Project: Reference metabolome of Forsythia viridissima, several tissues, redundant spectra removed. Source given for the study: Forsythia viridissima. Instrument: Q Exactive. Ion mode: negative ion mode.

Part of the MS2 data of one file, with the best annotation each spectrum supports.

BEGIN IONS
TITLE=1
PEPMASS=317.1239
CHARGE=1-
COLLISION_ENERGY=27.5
317.1237 15 C14H21O8- precursor
179.0561 8 C6H11O6-
161.0455 15 C6H9O5-
155.0712 6
143.0350 5 C6H7O4-
125.0608 6 C7H9O2-
119.0350 34 C4H7O4-
113.0245 25 C5H5O3-
101.0244 40 C4H5O3-
95.0137 5 C5H3O2-
89.0244 73 C3H5O3-
85.0294 13 C4H5O2-
83.0139 4 C4H3O2-
73.0295 4 C3H5O2-
72.9929 4 C2HO3-
71.0138 62 C3H3O2-
59.0138 100 C2H3O2-
58.0060 4
END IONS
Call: Level 3: related to the [M-H]- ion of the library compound, CC1=C(COC2OC(CO)C(O)C(O)C2O)C(C(CO)C(=O)O)CC1, with -C2H4O (-44.0262 Da). Formula C14H22O8, [M-H]-. The link is tentative.

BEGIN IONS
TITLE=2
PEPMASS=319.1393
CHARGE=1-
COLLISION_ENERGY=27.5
319.1396 100 C14H23O8- precursor
199.0979 3 C10H15O4-
158.0903 4
157.0869 57 C8H13O3-
150.0323 3
139.0763 6 C8H11O2-
138.0558 3
119.0349 6 C4H7O4-
113.0246 7 C5H5O3-
111.0815 20 C7H11O-
101.0243 14 C4H5O3-
95.0138 2
89.0243 17 C3H5O3-
85.0294 6 C4H5O2-
83.0138 2 C4H3O2-
73.0295 4 C3H5O2-
71.0138 20 C3H3O2-
59.0138 37 C2H3O2-
END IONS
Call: Likely formula C14H24O8 ([M-H]-, ion C14H23O8-). Estimated probability 0.99.
Candidates for C14H24O8 [M-H]-, with the chance of each: O=C(O)C(OC1OC(CO)C(O)C(O)C1O)C1CCCCC1 (in silico): 0.09; C=CCCCCC(OC1OC(CO)C(O)C(O)C1O)C(=O)O (in silico): 0.03; something else: 0.88

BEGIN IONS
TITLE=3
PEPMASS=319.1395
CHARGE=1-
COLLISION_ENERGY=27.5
319.1394 51 C14H23O8- precursor
161.0455 59 C6H9O5-
159.0299 6 C6H7O5-
157.0870 26 C8H13O3-
143.0349 6 C6H7O4-
119.0349 21 C4H7O4-
113.0244 38 C5H5O3-
101.0244 60 C4H5O3-
99.0086 8 C4H3O3-
95.0138 9 C5H3O2-
89.0244 51 C3H5O3-
85.0294 34 C4H5O2-
83.0140 10 C4H3O2-
73.0294 25 C3H5O2-
72.9931 5 C2HO3-
71.0138 92 C3H3O2-
59.0138 100 C2H3O2-
55.0187 6 C3H3O-
END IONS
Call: Composition C14H23O8-; not identified further. Estimated probability 1.00.

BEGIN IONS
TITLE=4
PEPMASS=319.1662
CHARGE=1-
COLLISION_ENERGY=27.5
319.1660 100 C17H23N2O4- precursor
277.1564 3 C15H21N2O3-
275.1766 4 C16H23N2O2-
234.1690 3
233.1657 33 C14H21N2O-
171.1138 43 C8H15N2O2-
165.0748 3
164.0716 57 C9H10NO2-
154.0873 8 C8H12NO2-
153.1033 3 C8H13N2O-
147.0451 22 C9H7O2-
129.1034 62 C6H13N2O-
118.0661 3 C8H8N-
91.0553 10 C7H7-
82.0660 3 C5H8N-
72.0091 5 C2H2NO2-
59.0137 4 C2H3O2-
58.0298 6 C2H4NO-
END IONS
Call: Composition C17H23N2O4-; not identified further. Likely class: Carboxylic acids and derivatives. Estimated probability 1.00.

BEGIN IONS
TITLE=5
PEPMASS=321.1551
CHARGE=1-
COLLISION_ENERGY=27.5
321.1560 1 C14H25O8- precursor
119.0350 1
113.0249 1
101.0245 2
89.0243 4 C3H5O3-
71.0137 3
59.0138 100 C2H3O2-
END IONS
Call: Likely formula C14H26O8 ([M-H]-, ion C14H25O8-). Estimated probability 0.72.

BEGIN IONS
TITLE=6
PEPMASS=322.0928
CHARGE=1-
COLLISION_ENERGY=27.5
322.0928 54 C15H16NO7- precursor
304.0823 20 C15H14NO6-
278.1036 5 C14H16NO5-
232.0974 9
193.0503 27 C10H9O4-
175.0398 22 C10H7O3-
161.0240 4 C9H5O3-
160.0610 5 C6H10NO4-
160.0161 9
149.0606 49 C9H9O2-
148.0527 3
146.0459 49 C5H8NO4-
135.0423 3
134.0373 100 C8H6O2-•
128.0353 35 C5H6NO3-
117.0345 3
102.0561 12 C4H8NO2-
59.0137 6 C2H3O2-
END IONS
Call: Composition C15H16NO7-; not identified further. Estimated probability 1.00.

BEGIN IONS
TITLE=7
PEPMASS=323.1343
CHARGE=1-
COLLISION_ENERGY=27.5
323.1346 100 C13H23O9- precursor
179.0558 3
161.0450 2
149.0453 2
143.0348 3
119.0349 22 C4H7O4-
113.0244 16 C5H5O3-
101.0243 28 C4H5O3-
95.0137 3
89.0244 47 C3H5O3-
87.0087 4
85.0295 9 C4H5O2-
83.0139 2
72.9932 2
71.0768 3
71.0138 42 C3H3O2-
59.0138 96 C2H3O2-
58.0058 2
END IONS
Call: Composition C13H23O9-; not identified further. Estimated probability 1.00.

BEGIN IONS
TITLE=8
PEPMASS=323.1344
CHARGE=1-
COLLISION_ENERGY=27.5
323.1329 4 C13H23O9- precursor
263.1140 2
161.0456 3
119.0349 2
113.0246 2
101.0243 4
89.0245 3
85.0295 1
73.0298 1
71.0138 5 C3H3O2-
60.0171 1
59.0138 100 C2H3O2-
END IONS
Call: Composition C13H23O9-; not identified further. Estimated probability 1.00.

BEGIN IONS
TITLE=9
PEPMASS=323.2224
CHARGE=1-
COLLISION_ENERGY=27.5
323.2227 22 C19H31O4- precursor
306.2155 11
305.2119 100 C19H29O3-
291.1959 1
261.2217 5
189.1285 1
165.1285 2
165.0915 2
156.0435 1
61.9883 1
59.0138 6 C2H3O2-
END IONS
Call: Likely formula C19H32O4 ([M-H]-, ion C19H31O4-). Estimated probability 0.98.

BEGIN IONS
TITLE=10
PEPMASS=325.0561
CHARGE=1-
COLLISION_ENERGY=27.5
194.0538 5
193.0504 100 C10H9O4-
178.0278 5
173.0453 3
149.0609 8 C9H9O2-
149.0092 4 C4H5O6-
135.0409 4
134.0374 79 C8H6O2-•
133.0141 4 C4H5O5-
117.0344 8 C8H5O-
115.0037 2
112.9880 13 C4HO4-
103.0036 4
101.0242 2
87.0087 9 C3H3O3-
85.0293 2
71.0138 4 C3H3O2-
59.0138 12 C2H3O2-
END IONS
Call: Likely formula C14H14O9 ([M-H]-, ion C14H13O9-). Likely class: Cinnamic acids and derivatives. Estimated probability 0.99.
Candidates for C14H14O9 [M-H]-, with the chance of each: Fertaric acid, COc1cc(C=CC(=O)OC(C(=O)O)C(O)C(=O)O)ccc1O: 0.49; COc1cc(C=CC(=O)OC(=O)C(O)C(O)C(=O)O)ccc1O: 0.05; something else: 0.46

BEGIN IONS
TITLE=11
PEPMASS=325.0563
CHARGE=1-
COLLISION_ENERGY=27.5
194.0535 4
193.0504 77 C10H9O4-
179.0564 3
178.0273 4
173.0453 2
164.0431 5
163.0400 88 C9H7O3-
149.0606 5 C9H9O2-
149.0092 3
135.0406 3
134.0373 60 C8H6O2-•
120.0534 5
119.0502 100 C8H7O-
117.0346 6 C8H5O-
112.9881 9 C4HO4-
103.0033 3
87.0087 8 C3H3O3-
59.0138 9 C2H3O2-
END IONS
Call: Likely formula C14H14O9 ([M-H]-, ion C14H13O9-). Estimated probability 0.96.
Candidates for C14H14O9 [M-H]-, with the chance of each: Fertaric acid, COc1cc(C=CC(=O)OC(C(=O)O)C(O)C(=O)O)ccc1O: 0.49; COc1cc(C=CC(=O)OC(=O)C(O)C(O)C(=O)O)ccc1O: 0.05; something else: 0.46

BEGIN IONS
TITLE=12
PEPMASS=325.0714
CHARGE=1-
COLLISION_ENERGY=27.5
325.0716 51 C18H13O6- precursor
203.0347 13 C11H7O4-
189.0555 19 C11H9O3-
188.0476 7
187.0399 24 C11H7O3-
175.0400 26 C10H7O3-
174.0321 7
161.0244 4 C9H5O3-
159.0452 8 C10H7O2-
149.0240 6 C8H5O3-
147.0452 6 C9H7O2-
138.0281 5
137.0244 100 C7H5O3-
136.0165 18 C7H4O3-•
121.0296 6 C7H5O2-
109.0295 21 C6H5O2-
108.0218 4
67.0189 5 C4H3O-
END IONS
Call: Composition C18H13O6-; not identified further. Estimated probability 0.99.

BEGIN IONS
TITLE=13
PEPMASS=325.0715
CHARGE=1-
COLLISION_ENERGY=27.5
325.0714 49 C18H13O6- precursor
297.0777 4
203.0348 14 C11H7O4-
189.0556 21 C11H9O3-
188.0476 7
187.0398 24 C11H7O3-
175.0399 27 C10H7O3-
174.0316 6
159.0450 9 C10H7O2-
149.0243 7 C8H5O3-
147.0455 4 C9H7O2-
138.0274 4
137.0244 100 C7H5O3-
136.0166 16 C7H4O3-•
121.0295 5 C7H5O2-
109.0294 22 C6H5O2-
108.0217 4
67.0189 7 C4H3O-
END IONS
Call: Composition C18H13O6-; not identified further. Estimated probability 0.99.

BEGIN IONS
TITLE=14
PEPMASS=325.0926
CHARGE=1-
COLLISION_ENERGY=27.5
325.0932 2 C15H17O8- precursor
265.0707 2
180.0596 3
179.0560 100 C6H11O6-
163.0401 24 C9H7O3-
161.0455 5 C6H9O5-
145.0292 3
143.0349 8 C6H7O4-
119.0502 22 C8H7O-
99.0451 2
99.0087 3
87.0088 3
81.0345 4
75.0087 34 C2H3O3-
73.0294 2
72.9930 3
71.0137 3
59.0137 7 C2H3O2-
END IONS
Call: Likely formula C15H18O8 ([M-H]-, ion C15H17O8-). Estimated probability 1.00.

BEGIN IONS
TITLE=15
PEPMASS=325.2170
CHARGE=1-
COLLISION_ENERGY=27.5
325.2176 100 C22H29O2- precursor
184.0195 2
183.0120 23
164.1161 7
163.1128 97 C11H15O-
150.1005 4
149.0971 89 C10H13O-
END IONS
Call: Likely formula C22H30O2 ([M-H]-, ion C22H29O2-). Estimated probability 1.00.
Candidates for C22H30O2 [M-H]-, with the chance of each: Cc1cc(Cc2cc(C)cc(C(C)(C)C)c2O)c(O)c(C(C)C)c1: 0.19; Cc1cc(Cc2cccc(C(C)(C)C)c2O)c(O)c(C(C)(C)C)c1: 0.05; Cc1cc(Cc2cc(C(C)(C)C)ccc2O)c(O)c(C(C)(C)C)c1: 0.04; Cc1cc(O)c(C(C)C)cc1Cc1cc(C(C)(C)C)c(O)cc1C: 0.03; Cc1cc(C(C)(C)C)cc(Cc2cc(C(C)(C)C)ccc2O)c1O (in silico): 0.03; something else: 0.66

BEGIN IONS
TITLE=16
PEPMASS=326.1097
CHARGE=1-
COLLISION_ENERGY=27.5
266.0897 2
165.0550 3
150.0322 2
149.0243 2
146.0246 2
135.0521 3
134.0472 100 C5H4N5-
107.0365 2
61.9883 14
59.0137 8 C2H3O2-
END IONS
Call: Composition C12H16N5O6-; not identified further. Estimated probability 1.00.

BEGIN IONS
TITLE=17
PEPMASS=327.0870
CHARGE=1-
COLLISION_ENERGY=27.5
327.0869 34 C18H15O6- precursor
284.1010 7
283.0973 51 C17H15O4-
217.0515 7 C12H9O4-
205.0505 100 C11H9O4-
204.0429 13 C11H8O4-•
203.0345 8 C11H7O4-
173.0606 21 C11H9O2-
162.0640 6
161.0607 92 C10H9O2-
160.0529 10
159.0450 30 C10H7O2-
146.0373 26 C9H6O2-•
143.0499 14 C10H7O-
137.0245 7 C7H5O3-
123.0451 14 C7H7O2-
121.0294 22 C7H5O2-
109.0294 58 C6H5O2-
END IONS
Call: Likely formula C18H16O6 ([M-H]-, ion C18H15O6-). Estimated probability 1.00.
Candidates for C18H16O6 [M-H]-, with the chance of each: O=C1OCC(Cc2ccc(O)c(O)c2)=C1Cc1ccc(O)c(O)c1 (in silico): 0.14; something else: 0.86

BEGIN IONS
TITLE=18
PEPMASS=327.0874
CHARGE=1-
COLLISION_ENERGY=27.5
327.0873 29 C18H15O6- precursor
283.0974 51 C17H15O4-
206.0542 6
205.0504 100 C11H9O4-
204.0425 14 C11H8O4-•
203.0349 8 C11H7O4-
173.0605 20 C11H9O2-
161.0607 96 C10H9O2-
160.0531 11 C10H8O2-•
159.0450 33 C10H7O2-
146.0372 28 C9H6O2-•
143.0502 15 C10H7O-
137.0244 7 C7H5O3-
135.0452 5 C8H7O2-
123.0452 15 C7H7O2-
121.0295 24 C7H5O2-
109.0294 57 C6H5O2-
93.0345 5 C6H5O-
END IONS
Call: Likely formula C18H16O6 ([M-H]-, ion C18H15O6-). Estimated probability 1.00.
Candidates for C18H16O6 [M-H]-, with the chance of each: O=C1OCC(Cc2ccc(O)c(O)c2)=C1Cc1ccc(O)c(O)c1 (in silico): 0.14; something else: 0.86

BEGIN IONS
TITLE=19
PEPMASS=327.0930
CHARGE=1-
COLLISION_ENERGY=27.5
327.0951 10 C11H19O11- precursor
267.1079 10
179.0563 6 C6H11O6-
165.0763 5 C6H13O5-
165.0408 6 C5H9O6-
147.0299 83 C5H7O5-
135.0296 15 C4H7O5-
129.0193 11 C5H5O4-
119.0348 5 C4H7O4-
115.0039 25 C4H3O4-
108.0219 6
101.0244 9 C4H5O3-
89.0245 16 C3H5O3-
87.0087 38 C3H3O3-
75.0088 9 C2H3O3-
72.9930 27 C2HO3-
71.0138 100 C3H3O2-
59.0137 39 C2H3O2-
END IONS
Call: Likely formula C11H20O11 ([M-H]-, ion C11H19O11-). Estimated probability 0.98.
Candidates for C11H20O11 [M-H]-, with the chance of each: O=C(O)C(O)C(OC1OC(CO)C(O)C(O)C1O)C(O)CO: 0.09; O=C(O)C(O)C(OC1OC(C(O)CO)C(O)C1O)C(O)CO (in silico): 0.03; something else: 0.88

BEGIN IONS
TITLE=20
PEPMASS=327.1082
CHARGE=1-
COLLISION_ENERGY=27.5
327.1081 71 C15H19O8- precursor
166.0592 1
165.0556 14 C9H9O3-
148.0489 4
147.0451 100 C9H7O2-
119.0500 5 C8H7O-
119.0348 7 C4H7O4-
113.0244 6 C5H5O3-
103.0555 4 C8H7-
101.0244 12 C4H5O3-
95.0140 2
89.0244 16 C3H5O3-
87.0088 1
85.0297 4
72.9929 3
71.0138 20 C3H3O2-
59.0138 39 C2H3O2-
58.0060 1
END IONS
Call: Likely formula C15H20O8 ([M-H]-, ion C15H19O8-). Estimated probability 1.00.
Candidates for C15H20O8 [M-H]-, with the chance of each: O=C(O)C(Cc1ccccc1)OC1OC(CO)C(O)C(O)C1O (in silico): 0.22; something else: 0.78

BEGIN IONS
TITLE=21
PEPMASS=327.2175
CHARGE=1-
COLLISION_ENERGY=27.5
327.2173 100 C18H31O5- precursor
309.2060 2
291.1969 4 C18H27O3-
239.1281 3
221.1180 4
211.1335 2 C12H19O3-
209.1180 4 C12H17O3-
199.1334 3
198.1219 2
197.1181 34 C11H17O3-
185.1181 9 C10H17O3-
181.1233 2 C11H17O2-
171.1025 2 C9H15O3-
169.1233 3 C10H17O2-
121.0294 4 C7H5O2-
111.0816 8 C7H11O-
71.0137 3 C3H3O2-
59.0139 3 C2H3O2-
END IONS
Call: Likely formula C18H32O5 ([M-H]-, ion C18H31O5-). Estimated probability 0.99.

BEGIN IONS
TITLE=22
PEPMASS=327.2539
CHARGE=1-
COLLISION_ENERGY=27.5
299.2589 2
254.2200 9
253.2171 100 C16H29O2-
249.1714 2
236.2113 2
235.2065 28 C16H27O-
185.0078 8
91.0399 6 C3H7O3-
89.0860 2
83.0504 4 C5H7O-
61.9880 4
59.0137 7 C2H3O2-
55.9203 2
END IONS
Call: Composition C19H35O4-; not identified further. Likely class: Glycerolipids. Estimated probability 1.00.

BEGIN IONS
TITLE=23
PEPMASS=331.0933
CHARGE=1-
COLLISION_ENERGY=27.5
288.1064 6
287.1038 57 C15H15N2O4-
269.0812 3
244.1168 8
243.1135 100 C14H15N2O2-
225.0909 7
215.1185 4
207.0813 4
200.1083 12 C13H14NO-
136.0765 3
124.0767 5 C7H10NO-
118.0299 10 C7H4NO-
101.0243 4
91.0188 3
89.0243 4
84.0453 3
71.0137 5 C3H3O2-
59.0137 6 C2H3O2-
END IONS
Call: Likely formula C16H16N2O6 ([M-H]-, ion C16H15N2O6-). Estimated probability 0.93.

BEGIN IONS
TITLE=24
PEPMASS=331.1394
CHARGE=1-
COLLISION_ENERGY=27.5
331.1440 41 C15H23O8- precursor
316.0942 8
184.1058 7
183.1025 100 C10H15O3-
164.0477 10 C9H8O3-•
149.0243 37 C8H5O3-
147.0298 38 C5H7O5-
139.1128 19 C9H15O-
129.0194 28 C5H5O4-
101.0243 6 C4H5O3-
99.0085 5 C4H3O3-
93.0344 6 C6H5O-
89.0244 6 C3H5O3-
75.0085 6 C2H3O3-
71.0138 10 C3H3O2-
69.0346 16 C4H5O-
59.0137 6 C2H3O2-
55.0187 19 C3H3O-
END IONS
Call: Composition C15H23O8-; not identified further. Estimated probability 0.94.

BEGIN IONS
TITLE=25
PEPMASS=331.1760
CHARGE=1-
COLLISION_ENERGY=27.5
289.1666 2
161.0453 3
113.0244 2
101.0244 6 C4H5O3-
99.0089 1
85.0295 4
73.0295 2
71.0137 6 C3H3O2-
60.0171 1
59.0138 100 C2H3O2-
END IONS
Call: Likely formula C16H28O7 ([M-H]-, ion C16H27O7-). Estimated probability 0.97.

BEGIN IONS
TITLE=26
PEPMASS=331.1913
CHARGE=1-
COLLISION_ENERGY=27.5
331.1911 100 C20H27O4- precursor
287.2021 2 C19H27O2-
217.1597 3 C15H21O-
216.1518 3 C15H20O-•
189.1286 3 C13H17O-
149.0972 3 C10H13O-
135.0815 5 C9H11O-
131.0867 1 C10H11-
111.0816 2 C7H11O-
108.0618 1
99.0453 10 C5H7O2-
95.0504 1 C6H7O-
71.0502 2 C4H7O-
70.9458 2
70.9423 1
69.0345 4 C4H5O-
59.0136 2 C2H3O2-
57.0345 1 C3H5O-
END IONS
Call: Likely formula C20H28O4 ([M-H]-, ion C20H27O4-). Estimated probability 0.99.

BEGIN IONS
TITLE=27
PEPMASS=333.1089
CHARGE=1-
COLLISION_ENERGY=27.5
333.1089 70 C16H17N2O6- precursor
289.1189 16
271.1087 100 C15H15N2O3-
259.1086 16 C14H15N2O3-
246.1132 73 C14H16NO3-
241.0985 23 C14H13N2O2-
231.0898 19 C13H13NO3-•
217.0744 36 C12H11NO3-•
216.1033 15 C13H14NO2-
184.1134 16 C13H14N-
140.0717 13 C7H10NO2-
138.0557 15 C7H8NO2-
122.0611 19 C7H8NO-
113.0246 12 C5H5O3-
101.0244 26 C4H5O3-
85.0293 16 C4H5O2-
71.0137 24 C3H3O2-
59.0138 11 C2H3O2-
END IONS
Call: Likely formula C16H18N2O6 ([M-H]-, ion C16H17N2O6-). Estimated probability 0.97.

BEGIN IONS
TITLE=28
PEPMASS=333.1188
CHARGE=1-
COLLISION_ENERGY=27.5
333.1190 26 C14H21O9- precursor
179.0562 15
161.0454 5
153.0556 77 C8H9O3-
149.0454 3
143.0350 4 C6H7O4-
119.0349 31 C4H7O4-
113.0245 20 C5H5O3-
109.0658 12
101.0244 27 C4H5O3-
95.0139 5 C5H3O2-
89.0244 69 C3H5O3-
87.0087 4 C3H3O3-
85.0294 11 C4H5O2-
72.9930 4 C2HO3-
71.0138 57 C3H3O2-
59.0138 100 C2H3O2-
58.0060 3
END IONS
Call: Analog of 2-methylidene-4-[(2R,3R,4S,5S,6R)-3,4,5-trihydroxy-6-(hydroxymethyl)oxan-2-yl]oxybutanoic acid (C=C(CCOC1OC(CO)C(O)C(O)C1O)C(=O)O); mass difference +56.0262, +C3H4O. Formula C14H22O9, [M-H]-. The link is tentative.

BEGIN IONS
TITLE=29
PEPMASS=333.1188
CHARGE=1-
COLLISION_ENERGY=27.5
333.1191 27 C14H21O9- precursor
179.0560 19
161.0451 4
154.0594 3
153.0557 85 C8H9O3-
149.0456 3
143.0350 5 C6H7O4-
119.0349 28 C4H7O4-
113.0244 22 C5H5O3-
109.0658 11
101.0244 27 C4H5O3-
95.0137 3 C5H3O2-
89.0244 70 C3H5O3-
87.0087 4 C3H3O3-
85.0293 12 C4H5O2-
72.9930 3 C2HO3-
71.0138 55 C3H3O2-
59.0138 100 C2H3O2-
END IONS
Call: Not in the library, but it fragments like 2-methylidene-4-[(2R,3R,4S,5S,6R)-3,4,5-trihydroxy-6-(hydroxymethyl)oxan-2-yl]oxybutanoic acid (C=C(CCOC1OC(CO)C(O)C(O)C1O)C(=O)O) offset by +56.0262 = +C3H4O. Ion C14H21O9-, neutral C14H22O9. Treat the relationship as a lead only.
